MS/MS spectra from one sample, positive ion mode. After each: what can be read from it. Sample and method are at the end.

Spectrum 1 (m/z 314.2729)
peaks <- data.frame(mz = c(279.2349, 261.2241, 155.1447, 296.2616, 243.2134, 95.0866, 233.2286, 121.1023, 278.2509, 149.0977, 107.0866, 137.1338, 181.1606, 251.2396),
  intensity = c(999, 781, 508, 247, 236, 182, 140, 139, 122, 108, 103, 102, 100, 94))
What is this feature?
Ion formula C18H36NO3+; adduct and structure open. Elutes at 396 s.

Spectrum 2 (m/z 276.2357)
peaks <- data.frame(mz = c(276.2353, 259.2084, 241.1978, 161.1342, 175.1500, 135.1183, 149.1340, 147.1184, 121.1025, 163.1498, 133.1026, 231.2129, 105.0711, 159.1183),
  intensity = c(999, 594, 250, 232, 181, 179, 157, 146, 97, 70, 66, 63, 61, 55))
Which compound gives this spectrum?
Fragments: 259.2084 C18H27O+, 241.1978 C18H25+. Ion formula C18H30NO+; adduct and structure open. Elutes at 345 s.

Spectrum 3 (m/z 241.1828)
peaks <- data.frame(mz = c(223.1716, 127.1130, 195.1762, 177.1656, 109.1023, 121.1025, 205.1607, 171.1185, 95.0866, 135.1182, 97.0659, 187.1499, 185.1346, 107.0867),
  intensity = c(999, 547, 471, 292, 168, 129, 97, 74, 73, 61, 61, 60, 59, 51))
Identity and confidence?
Fragments: 223.1716 C14H23O2+, 127.1130 C8H15O+. C14H25O3+; most likely C14H24O3 as [M+H]+. No structure assigned. Elutes at 360 s.

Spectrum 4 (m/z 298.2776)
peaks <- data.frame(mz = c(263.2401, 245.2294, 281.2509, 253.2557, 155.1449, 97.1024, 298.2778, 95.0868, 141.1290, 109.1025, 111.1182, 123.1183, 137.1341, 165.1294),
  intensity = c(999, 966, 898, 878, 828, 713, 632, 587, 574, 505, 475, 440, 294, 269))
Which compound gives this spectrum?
Assigned ions: 281.2509 C18H33O2+, 263.2401 C18H31O+, 253.2557 C17H33O+, 245.2294 C18H29+. Ion formula C18H36NO2+; adduct and structure open. Elutes at 299 s.

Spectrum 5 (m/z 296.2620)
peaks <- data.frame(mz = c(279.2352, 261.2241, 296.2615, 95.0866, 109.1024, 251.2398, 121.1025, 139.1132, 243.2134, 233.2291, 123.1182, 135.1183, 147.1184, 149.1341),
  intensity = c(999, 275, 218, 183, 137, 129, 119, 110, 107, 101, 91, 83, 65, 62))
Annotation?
Fragment formulas: 279.2352 C18H31O2+, 261.2241 C18H29O+, 109.1024 C8H13+, 95.0866 C7H11+. Ion formula C18H34NO2+; adduct and structure open. Elutes at 381 s.

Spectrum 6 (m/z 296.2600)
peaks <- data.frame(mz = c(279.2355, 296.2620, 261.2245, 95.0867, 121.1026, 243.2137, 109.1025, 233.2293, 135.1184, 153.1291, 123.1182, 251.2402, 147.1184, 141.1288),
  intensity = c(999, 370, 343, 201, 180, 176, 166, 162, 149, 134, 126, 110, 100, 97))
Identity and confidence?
Assigned ions: 279.2355 C18H31O2+, 261.2245 C18H29O+, 243.2137 C18H27+, 121.1026 C9H13+, 109.1025 C8H13+, 95.0867 C7H11+. Ion formula C18H34NO2+; adduct and structure open. Elutes at 452 s.

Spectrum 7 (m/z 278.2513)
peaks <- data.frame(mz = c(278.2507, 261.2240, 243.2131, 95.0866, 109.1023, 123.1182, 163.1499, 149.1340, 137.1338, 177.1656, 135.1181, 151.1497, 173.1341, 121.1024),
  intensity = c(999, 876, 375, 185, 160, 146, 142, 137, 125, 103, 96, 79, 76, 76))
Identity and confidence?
Main product ions: 261.2240 C18H29O+, 243.2131 C18H27+, 109.1023 C8H13+, 95.0866 C7H11+. Ion formula C18H32NO+; adduct and structure open. Elutes at 468 s.

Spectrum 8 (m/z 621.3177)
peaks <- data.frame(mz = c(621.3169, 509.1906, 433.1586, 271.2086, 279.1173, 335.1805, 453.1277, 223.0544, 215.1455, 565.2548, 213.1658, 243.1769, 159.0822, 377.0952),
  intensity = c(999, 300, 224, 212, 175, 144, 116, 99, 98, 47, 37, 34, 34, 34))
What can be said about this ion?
C33H51O7P2+; most likely C33H50O7P2 as [M+H]+. No structure assigned. Elutes at 462 s.
Structure candidates for C33H50O7P2 [M+H]+, most likely first: CC(C)(C)c1ccc(OP2OCC3(CO2)COP(=O)(Oc2ccc(C(C)(C)C)cc2C(C)(C)C)OC3)c(C(C)(C)C)c1, p=0.30 | CC(C)(C)c1ccc(OP2(=O)OCC3(CO2)COP(=O)(c2ccc(C(C)(C)C)cc2C(C)(C)C)OC3)c(C(C)(C)C)c1 (in silico), p=0.04 | other, p=0.66

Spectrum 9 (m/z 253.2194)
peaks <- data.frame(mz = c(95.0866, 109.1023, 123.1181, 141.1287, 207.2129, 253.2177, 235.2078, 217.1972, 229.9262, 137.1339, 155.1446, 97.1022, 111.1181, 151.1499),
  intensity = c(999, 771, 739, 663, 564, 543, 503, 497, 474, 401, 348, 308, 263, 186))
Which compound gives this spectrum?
Fragments: 141.1287 C9H17O+, 123.1181 C9H15+, 109.1023 C8H13+, 95.0866 C7H11+. Best ion formula, uncertain: C16H29O2+. Elutes at 69 s.

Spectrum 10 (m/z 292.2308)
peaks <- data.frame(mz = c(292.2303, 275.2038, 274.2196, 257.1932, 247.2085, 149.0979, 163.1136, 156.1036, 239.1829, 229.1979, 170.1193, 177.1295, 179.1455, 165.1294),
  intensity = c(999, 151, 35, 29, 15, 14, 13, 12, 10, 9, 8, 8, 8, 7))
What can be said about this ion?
Fragment formulas: 275.2038 C18H27O2+, 274.2196 C18H28NO+. Ion formula C18H30NO2+; adduct and structure open. Elutes at 217 s.

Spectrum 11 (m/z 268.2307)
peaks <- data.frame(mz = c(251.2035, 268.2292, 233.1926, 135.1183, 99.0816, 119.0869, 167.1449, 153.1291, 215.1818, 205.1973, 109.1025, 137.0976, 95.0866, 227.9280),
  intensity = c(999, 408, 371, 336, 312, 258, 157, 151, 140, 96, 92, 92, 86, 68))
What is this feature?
Ion formula C16H30NO2+; adduct and structure open. Elutes at 178 s.

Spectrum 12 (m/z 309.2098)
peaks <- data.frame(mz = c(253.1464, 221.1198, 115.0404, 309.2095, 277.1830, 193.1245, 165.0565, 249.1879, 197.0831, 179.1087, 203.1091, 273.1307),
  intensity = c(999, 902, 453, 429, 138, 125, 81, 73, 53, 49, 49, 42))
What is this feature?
Assigned ions: 277.1830 C17H25O3+, 253.1464 C14H21O4+, 221.1198 C13H17O3+, 193.1245 C12H17O2+, 165.0565 C9H9O3+, 115.0404 C5H7O3+. C18H29O4+; most likely C18H28O4 as [M+H]+. No structure assigned. Elutes at 469 s.

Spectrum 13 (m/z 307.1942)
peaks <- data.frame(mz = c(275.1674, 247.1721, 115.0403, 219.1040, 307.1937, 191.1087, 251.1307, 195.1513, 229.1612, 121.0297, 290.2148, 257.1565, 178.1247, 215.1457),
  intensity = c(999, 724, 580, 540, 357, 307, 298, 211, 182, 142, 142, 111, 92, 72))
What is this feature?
Fragment formulas: 275.1674 C17H23O3+, 247.1721 C16H23O2+, 219.1040 C13H15O3+, 115.0403 C5H7O3+. Ion formula C18H27O4+; adduct and structure open. Elutes at 440 s.

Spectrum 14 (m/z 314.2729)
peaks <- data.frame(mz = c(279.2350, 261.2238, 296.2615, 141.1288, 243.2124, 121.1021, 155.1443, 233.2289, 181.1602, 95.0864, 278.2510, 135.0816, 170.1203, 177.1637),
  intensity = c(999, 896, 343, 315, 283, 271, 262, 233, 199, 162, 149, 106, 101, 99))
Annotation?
Main product ions: 279.2350 C18H31O2+, 261.2238 C18H29O+. Ion formula C18H36NO3+; adduct and structure open. Elutes at 518 s.

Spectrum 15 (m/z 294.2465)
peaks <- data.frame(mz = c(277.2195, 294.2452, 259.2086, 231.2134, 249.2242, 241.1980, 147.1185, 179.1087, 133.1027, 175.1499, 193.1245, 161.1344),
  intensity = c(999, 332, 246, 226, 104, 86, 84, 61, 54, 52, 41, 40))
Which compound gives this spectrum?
Main product ions: 277.2195 C18H29O2+, 259.2086 C18H27O+. Ion formula C18H32NO2+; adduct and structure open. Elutes at 450 s.

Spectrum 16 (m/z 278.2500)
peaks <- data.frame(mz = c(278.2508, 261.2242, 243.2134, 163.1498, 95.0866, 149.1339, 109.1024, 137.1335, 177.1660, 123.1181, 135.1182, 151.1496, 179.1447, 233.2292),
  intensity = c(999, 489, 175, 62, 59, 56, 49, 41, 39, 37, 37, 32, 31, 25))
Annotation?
Ion formula C18H32NO+; adduct and structure open. Elutes at 347 s.

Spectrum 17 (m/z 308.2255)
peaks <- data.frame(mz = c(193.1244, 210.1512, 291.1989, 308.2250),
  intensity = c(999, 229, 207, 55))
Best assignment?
Ion formula C18H30NO3+; adduct and structure open. Elutes at 343 s.

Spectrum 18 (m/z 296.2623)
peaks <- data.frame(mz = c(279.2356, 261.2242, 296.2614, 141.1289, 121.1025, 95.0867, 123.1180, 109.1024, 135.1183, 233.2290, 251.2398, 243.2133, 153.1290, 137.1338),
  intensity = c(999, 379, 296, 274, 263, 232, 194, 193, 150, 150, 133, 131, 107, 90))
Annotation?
Peaks explained: 279.2356 C18H31O2+, 261.2242 C18H29O+. Ion formula C18H34NO2+; adduct and structure open. Elutes at 250 s.

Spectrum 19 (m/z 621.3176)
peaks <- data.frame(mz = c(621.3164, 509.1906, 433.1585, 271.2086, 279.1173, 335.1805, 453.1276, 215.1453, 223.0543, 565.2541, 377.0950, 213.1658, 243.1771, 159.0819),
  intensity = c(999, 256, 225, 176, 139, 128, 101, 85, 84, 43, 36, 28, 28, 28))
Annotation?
Assigned ions: 509.1906 C25H35O7P2+, 433.1585 C19H31O7P2+, 279.1173 C15H20O3P+, 271.2086 C19H27O+. C33H51O7P2+; most likely C33H50O7P2 as [M+H]+. No structure assigned. Elutes at 337 s.
Structure candidates for C33H50O7P2 [M+H]+, most likely first: CC(C)(C)c1ccc(OP2OCC3(CO2)COP(=O)(Oc2ccc(C(C)(C)C)cc2C(C)(C)C)OC3)c(C(C)(C)C)c1, p=0.30 | CC(C)(C)c1ccc(OP2(=O)OCC3(CO2)COP(=O)(c2ccc(C(C)(C)C)cc2C(C)(C)C)OC3)c(C(C)(C)C)c1 (in silico), p=0.04 | other, p=0.66

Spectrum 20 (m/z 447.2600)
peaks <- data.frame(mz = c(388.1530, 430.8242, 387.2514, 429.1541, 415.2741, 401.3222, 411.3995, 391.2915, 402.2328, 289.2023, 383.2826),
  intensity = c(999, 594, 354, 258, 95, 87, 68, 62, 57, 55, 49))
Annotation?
No annotation. Elutes at 322 s.

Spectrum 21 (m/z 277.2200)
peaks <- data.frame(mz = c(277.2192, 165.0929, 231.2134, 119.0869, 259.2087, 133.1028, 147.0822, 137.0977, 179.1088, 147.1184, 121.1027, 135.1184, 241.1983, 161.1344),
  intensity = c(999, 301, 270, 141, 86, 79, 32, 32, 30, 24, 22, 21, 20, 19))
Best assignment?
Fragment formulas: 231.2134 C17H27+, 165.0929 C10H13O2+. Best ion formula, uncertain: C18H29O2+. Elutes at 527 s.

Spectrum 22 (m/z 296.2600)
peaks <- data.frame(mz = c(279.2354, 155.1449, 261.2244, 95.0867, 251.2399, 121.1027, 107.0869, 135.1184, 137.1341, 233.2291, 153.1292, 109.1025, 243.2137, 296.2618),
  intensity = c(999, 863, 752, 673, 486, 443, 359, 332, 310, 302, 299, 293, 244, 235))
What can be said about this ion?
Fragment formulas: 279.2354 C18H31O2+, 155.1449 C10H19O+. Ion formula C18H34NO2+; adduct and structure open. Elutes at 513 s.

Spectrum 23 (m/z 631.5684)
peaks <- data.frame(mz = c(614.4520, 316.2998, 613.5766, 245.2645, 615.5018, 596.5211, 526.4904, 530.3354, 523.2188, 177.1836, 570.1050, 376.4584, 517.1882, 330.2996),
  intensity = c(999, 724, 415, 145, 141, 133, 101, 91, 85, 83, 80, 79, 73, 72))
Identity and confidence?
Unassigned. Elutes at 313 s.

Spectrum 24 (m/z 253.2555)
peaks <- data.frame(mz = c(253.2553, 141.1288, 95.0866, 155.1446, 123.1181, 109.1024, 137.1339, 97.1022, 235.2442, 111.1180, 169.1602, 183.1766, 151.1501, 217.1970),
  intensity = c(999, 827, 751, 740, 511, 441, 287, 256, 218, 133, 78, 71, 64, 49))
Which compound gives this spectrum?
Assigned ions: 155.1446 C10H19O+, 141.1288 C9H17O+, 123.1181 C9H15+, 95.0866 C7H11+. Ion formula C17H33O+; adduct and structure open. Elutes at 319 s.

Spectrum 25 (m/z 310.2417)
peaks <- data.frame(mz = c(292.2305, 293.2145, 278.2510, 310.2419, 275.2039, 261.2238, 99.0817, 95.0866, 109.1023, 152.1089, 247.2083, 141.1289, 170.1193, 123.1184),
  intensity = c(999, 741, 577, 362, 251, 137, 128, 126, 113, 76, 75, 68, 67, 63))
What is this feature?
Assigned ions: 293.2145 C18H29O3+, 292.2305 C18H30NO2+, 275.2039 C18H27O2+, 99.0817 C6H11O+. Ion formula C18H32NO3+; adduct and structure open. Elutes at 59 s.

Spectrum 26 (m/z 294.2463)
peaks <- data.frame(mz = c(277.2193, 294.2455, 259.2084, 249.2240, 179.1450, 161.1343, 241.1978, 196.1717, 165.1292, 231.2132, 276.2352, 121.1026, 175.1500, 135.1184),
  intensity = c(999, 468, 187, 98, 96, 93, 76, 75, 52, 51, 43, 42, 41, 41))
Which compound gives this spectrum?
Main product ions: 277.2193 C18H29O2+, 259.2084 C18H27O+, 249.2240 C17H29O+, 241.1978 C18H25+, 179.1450 C12H19O+, 161.1343 C12H17+. Ion formula C18H32NO2+; adduct and structure open. Elutes at 510 s.

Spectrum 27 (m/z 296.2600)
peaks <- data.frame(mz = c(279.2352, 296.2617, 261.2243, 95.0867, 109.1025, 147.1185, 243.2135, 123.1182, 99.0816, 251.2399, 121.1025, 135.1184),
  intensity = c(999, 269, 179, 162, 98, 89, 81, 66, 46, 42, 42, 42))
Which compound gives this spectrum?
Main product ions: 279.2352 C18H31O2+, 261.2243 C18H29O+, 109.1025 C8H13+, 95.0867 C7H11+. Ion formula C18H34NO2+; adduct and structure open. Elutes at 319 s.

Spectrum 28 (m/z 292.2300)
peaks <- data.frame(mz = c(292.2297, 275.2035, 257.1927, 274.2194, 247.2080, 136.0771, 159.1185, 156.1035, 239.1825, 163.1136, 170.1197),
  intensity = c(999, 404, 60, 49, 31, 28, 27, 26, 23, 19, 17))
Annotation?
Main product ions: 275.2035 C18H27O2+, 257.1927 C18H25O+. Ion formula C18H30NO2+; adduct and structure open. Elutes at 151 s.

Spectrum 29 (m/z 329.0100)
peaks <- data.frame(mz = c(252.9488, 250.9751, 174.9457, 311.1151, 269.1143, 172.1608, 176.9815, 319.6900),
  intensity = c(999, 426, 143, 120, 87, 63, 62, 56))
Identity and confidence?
No confident match or formula. Elutes at 176 s.

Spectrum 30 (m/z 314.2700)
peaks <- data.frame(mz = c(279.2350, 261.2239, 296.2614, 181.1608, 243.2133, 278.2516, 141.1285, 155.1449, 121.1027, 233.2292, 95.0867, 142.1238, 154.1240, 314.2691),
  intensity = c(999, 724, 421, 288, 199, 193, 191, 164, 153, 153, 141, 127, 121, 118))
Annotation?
Fragment formulas: 296.2614 C18H34NO2+, 279.2350 C18H31O2+, 261.2239 C18H29O+. Ion formula C18H36NO3+; adduct and structure open. Elutes at 43 s.

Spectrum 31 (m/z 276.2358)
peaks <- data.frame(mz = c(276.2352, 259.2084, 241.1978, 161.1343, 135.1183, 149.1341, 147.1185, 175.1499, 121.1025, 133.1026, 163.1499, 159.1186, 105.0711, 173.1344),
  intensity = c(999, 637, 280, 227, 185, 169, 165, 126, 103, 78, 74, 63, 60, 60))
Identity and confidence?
Fragments: 259.2084 C18H27O+, 241.1978 C18H25+, 161.1343 C12H17+. Ion formula C18H30NO+; adduct and structure open. Elutes at 88 s.

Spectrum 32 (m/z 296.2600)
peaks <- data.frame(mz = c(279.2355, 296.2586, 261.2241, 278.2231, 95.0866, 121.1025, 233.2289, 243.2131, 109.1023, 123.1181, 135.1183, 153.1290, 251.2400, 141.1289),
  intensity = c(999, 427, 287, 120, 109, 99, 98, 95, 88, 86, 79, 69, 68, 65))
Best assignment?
Fragments: 279.2355 C18H31O2+, 261.2241 C18H29O+, 121.1025 C9H13+, 95.0866 C7H11+. Best ion formula, uncertain: C18H34NO2+. Elutes at 180 s.

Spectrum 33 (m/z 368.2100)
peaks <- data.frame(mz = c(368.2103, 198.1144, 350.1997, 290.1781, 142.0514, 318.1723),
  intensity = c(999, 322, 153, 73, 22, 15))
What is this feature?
Assigned ions: 350.1997 C19H28NO5+, 318.1723 C18H24NO4+, 290.1781 C17H24NO3+, 198.1144 C10H16NO3+, 142.0514 C6H8NO3+. C19H30NO6+; most likely C19H29NO6 as [M+H]+. No structure assigned. Elutes at 41 s.

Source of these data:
Species: Mus musculus
MS platform: LTQ Orbitrap Velos
Preparation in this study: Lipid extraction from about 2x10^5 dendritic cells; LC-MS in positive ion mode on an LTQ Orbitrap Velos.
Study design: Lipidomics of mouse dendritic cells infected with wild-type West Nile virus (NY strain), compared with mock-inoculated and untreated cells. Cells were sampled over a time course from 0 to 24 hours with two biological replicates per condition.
Run details: treatment: mock inoculum; material: dendritic cells; method: lipidomics, positive mode, LTQ Orbitrap Velos; time: 4 h
Title: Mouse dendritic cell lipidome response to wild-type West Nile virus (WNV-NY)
